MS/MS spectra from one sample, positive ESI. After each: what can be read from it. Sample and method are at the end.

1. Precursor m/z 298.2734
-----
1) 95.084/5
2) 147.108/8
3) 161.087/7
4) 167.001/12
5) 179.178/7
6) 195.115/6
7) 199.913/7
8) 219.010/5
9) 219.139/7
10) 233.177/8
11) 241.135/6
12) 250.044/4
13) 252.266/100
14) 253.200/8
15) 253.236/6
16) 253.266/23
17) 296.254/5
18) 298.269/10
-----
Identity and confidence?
Composition C18H36NO2+; not identified further. Estimated probability 0.96. Retention 5.7 min.
Peak formulas, by exact mass: 252.266 C17H34N+ (CH2O2 lost)

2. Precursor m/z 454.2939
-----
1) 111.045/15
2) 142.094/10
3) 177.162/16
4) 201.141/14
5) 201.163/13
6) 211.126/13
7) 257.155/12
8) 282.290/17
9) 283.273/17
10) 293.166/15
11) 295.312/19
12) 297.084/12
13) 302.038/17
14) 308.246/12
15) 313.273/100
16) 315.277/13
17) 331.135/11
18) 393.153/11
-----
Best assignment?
Level 3: LPE 16:0 | C21H44NO7P | [M+H]+. Retention 6.0 min.
Peak formulas, by exact mass: 201.163 C15H21+; 313.273 C19H37O3+

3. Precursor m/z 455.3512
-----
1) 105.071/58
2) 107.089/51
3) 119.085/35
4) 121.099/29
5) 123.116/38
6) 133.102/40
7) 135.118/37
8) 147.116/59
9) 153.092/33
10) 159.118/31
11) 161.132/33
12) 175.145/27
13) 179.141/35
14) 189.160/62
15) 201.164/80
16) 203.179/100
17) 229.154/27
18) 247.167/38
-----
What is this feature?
Composition C30H47O3+; not identified further. Class: Prenol lipids. Estimated probability 0.99. Retention 7.0 min.
Peak formulas, by exact mass: 105.071 C8H9+; 119.085 C9H11+; 123.116 C9H15+; 133.102 C10H13+; 135.118 C10H15+; 147.116 C11H15+; 153.092 C9H13O2+; 159.118 C12H15+; 161.132 C12H17+; 201.164 C15H21+; 203.179 C15H23+; 247.167 C16H23O2+

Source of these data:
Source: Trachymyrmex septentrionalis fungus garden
Mass spectrometer: maXis
Method: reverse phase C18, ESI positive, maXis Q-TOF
Extract: dichloromethane-methanol 2:1
Material: fungus garden
Latitude and longitude as deposited: 33.08 N, 81.77 W
Dataset: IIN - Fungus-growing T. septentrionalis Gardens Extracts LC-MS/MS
